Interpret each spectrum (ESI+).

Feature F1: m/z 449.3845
(225.2396 4)
(225.1957 100) [C13H25N2O+]
(143.1180 12) [C7H15N2O+]
(100.1118 21) [C6H14N+]
(83.0849 13) [C6H11+]
(61.0384 4)
ID: The ion is C26H49N4O2+. Class: Organic carbonic acids and derivatives. Estimated probability 1.00. Retention 3.6 min.

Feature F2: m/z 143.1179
(143.1180 57) [C7H15N2O+ precursor]
(100.1118 100) [C6H14N+ loss of HNCO]
(83.0849 60) [C6H11+ loss of CH4N2O]
(61.0384 18)
(55.0527 7)
ID: The ion is C7H15N2O+. Possibly formed in the source. Estimated probability 0.99. Retention 3.6 min.

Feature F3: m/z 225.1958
(225.1957 100) [C13H25N2O+ precursor]
(143.1180 12) [C7H15N2O+ loss of C6H10]
(100.1118 21) [C6H14N+]
(83.0849 13) [C6H11+]
(61.0384 4)
(55.0527 2)
ID: [M+H]+, C13H24N2O, O=C(NC1CCCCC1)NC1CCCCC1, Dicyclohexylurea [level 2]. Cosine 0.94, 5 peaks. Retention 3.6 min.

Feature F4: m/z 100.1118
(100.1118 100) [C6H14N+ precursor]
(83.0849 60) [C6H11+ loss of NH3]
(61.0384 18)
(55.0527 7)
ID: The ion is C6H14N+. Estimated probability 1.00. Retention 3.6 min.

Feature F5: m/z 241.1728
(241.1728 100) [C13H25N2S+ precursor]
(239.1567 2)
(219.1737 3)
(159.0951 11) [C7H15N2S+ loss of C6H10]
(142.0687 3) [C7H12NS+ loss of C6H13N]
(100.1119 53) [C6H14N+]
(83.0850 42) [C6H11+]
(77.0159 10)
(55.0527 3)
ID: The ion is C13H25N2S+. Class: Thioureas. Estimated probability 1.00. Retention 4.2 min.

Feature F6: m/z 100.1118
(100.1119 100) [C6H14N+ precursor]
(83.0850 79) [C6H11+ loss of NH3]
(77.0159 20)
(55.0527 6)
ID: The ion is C6H14N+. Estimated probability 1.00. Retention 4.2 min.

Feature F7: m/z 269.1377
(259.1534 19)
(217.0336 10)
(213.0750 7) [C10H13O5+ loss of C4H8]
(191.0885 3)
(185.1200 2)
(185.0807 72) [C9H13O4+ loss of C5H8O]
(157.0132 31) [C6H5O5+]
(139.0026 49)
(129.0509 4)
(129.0183 100) [C5H5O4+]
(111.0072 21) [C5H3O3+]
(68.9957 6)
ID: The ion is C14H21O5+. Another ion of the same compound would help confirm this. Estimated probability 0.94. Retention 5.3 min.

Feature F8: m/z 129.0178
(129.0183 100) [C5H5O4+ precursor]
(118.0860 1)
(111.0072 21) [C5H3O3+ loss of H2O]
(100.1117 1)
(87.0067 2) [C3H3O3+ loss of C2H2O]
(68.9957 6)
(57.0681 1)
ID: The ion is C5H5O4+. Possibly formed in the source. Estimated probability 1.00. Retention 5.3 min.

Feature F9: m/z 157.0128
(157.0132 31) [C6H5O5+ precursor]
(139.0026 49)
(129.0509 4)
(129.0183 100) [C5H5O4+ loss of CO]
(111.0072 21) [C5H3O3+ loss of CH2O2]
(68.9957 6)
ID: The ion is C6H5O5+. Estimated probability 1.00. May be an in-source fragment of F7. Retention 5.3 min.

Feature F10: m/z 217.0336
(217.0336 10) [C8H9O7+ precursor]
(213.0750 7)
(191.0885 3)
(185.1200 2)
(185.0807 72)
(157.0132 31) [C6H5O5+ loss of C2H4O2]
(139.0026 49)
(129.0509 4)
(129.0183 100) [C5H5O4+ loss of C3H4O3]
(111.0072 21) [C5H3O3+]
(68.9957 6)
ID: The ion is C8H9O7+. Estimated probability 0.97. Retention 5.3 min.
Candidates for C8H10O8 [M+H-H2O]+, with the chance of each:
  Acetyl citrate, CC(=O)OC(=O)CC(O)(CC(=O)O)C(=O)O 0.10
  Citric acid acetate, CC(=O)OC(CC(=O)O)(CC(=O)O)C(=O)O 0.04
  3-acetyloxycarbonyl-3-hydroxypentanedioic acid, CC(=O)OC(=O)C(O)(CC(=O)O)CC(=O)O 0.03
  something else 0.83

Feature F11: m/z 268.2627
(226.2123 9)
(177.1636 9)
(171.1492 12)
(163.1479 15)
(156.1382 9) [C9H18NO+]
(153.1284 9)
(149.1324 22)
(142.1228 11) [C8H16NO+]
(139.1117 11) [C9H15O+]
(135.1168 37) [C10H15+]
(128.1070 18) [C7H14NO+]
(125.1324 10) [C9H17+]
(125.0959 15) [C8H13O+]
(123.1168 17) [C9H15+]
(121.1011 33) [C9H13+]
(114.0913 23) [C6H12NO+]
(111.1166 28) [C8H15+]
(111.0805 17) [C7H11O+]
(109.1009 29) [C8H13+]
(107.0851 21) [C8H11+]
(100.1117 11) [C6H14N+]
(100.0754 24) [C5H10NO+]
(97.1008 77) [C7H13+]
(97.0646 19) [C6H9O+]
(95.0851 47) [C7H11+]
(93.0694 21) [C7H9+]
(91.0538 9) [C7H7+]
(86.0596 12) [C4H8NO+]
(85.1005 13) [C6H13+]
(83.0850 100) [C6H11+]
(81.0692 39) [C6H9+]
(79.0536 11) [C6H7+]
(71.0847 20) [C5H11+]
(69.0689 54) [C5H9+]
(67.0532 13) [C5H7+]
(55.0524 12)
ID: The ion is C17H34NO+. Estimated probability 1.00. Retention 5.6 min.

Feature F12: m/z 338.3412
(338.3412 100) [C22H44NO+ precursor]
(321.3146 29) [C22H41O+ loss of NH3]
(303.3038 21) [C22H39+ loss of H2O + NH3]
(226.2123 3)
(177.1636 3) [C13H21+]
(171.1492 4)
(163.1479 5) [C12H19+]
(149.1324 8) [C11H17+]
(142.1228 4) [C8H16NO+]
(139.1117 4) [C9H15O+]
(135.1168 12) [C10H15+]
(128.1070 6) [C7H14NO+]
(125.1324 3) [C9H17+]
(125.0959 5) [C8H13O+]
(123.1168 6) [C9H15+]
(121.1011 11) [C9H13+]
(114.0913 8) [C6H12NO+]
(111.1166 9) [C8H15+]
(111.0805 6) [C7H11O+]
(109.1009 10) [C8H13+]
(107.0851 7) [C8H11+]
(100.1117 4)
(100.0754 8) [C5H10NO+]
(97.1008 26) [C7H13+]
(97.0646 6) [C6H9O+]
(95.0851 16) [C7H11+]
(93.0694 7) [C7H9+]
(86.0596 4) [C4H8NO+]
(85.1005 4) [C6H13+]
(83.0850 34) [C6H11+]
(81.0692 13) [C6H9+]
(79.0536 4) [C6H7+]
(71.0847 7) [C5H11+]
(69.0689 18) [C5H9+]
(67.0532 4) [C5H7+]
(55.0524 4)
ID: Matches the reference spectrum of FA 22:1 amide: C22H43NO, ion [M+H]+. The chain is known only by its carbons and double bonds. Retention 5.6 min.

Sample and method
Acquired on: SYNAPT G2-Si
Run type: blank
Method: SYNAPT G2-Si, ion mobility LC-MS
Study: Evaluation of Ion Mobility Spectrometry for Improving Constitutional Assignment in Natural Products Mixtures
Repository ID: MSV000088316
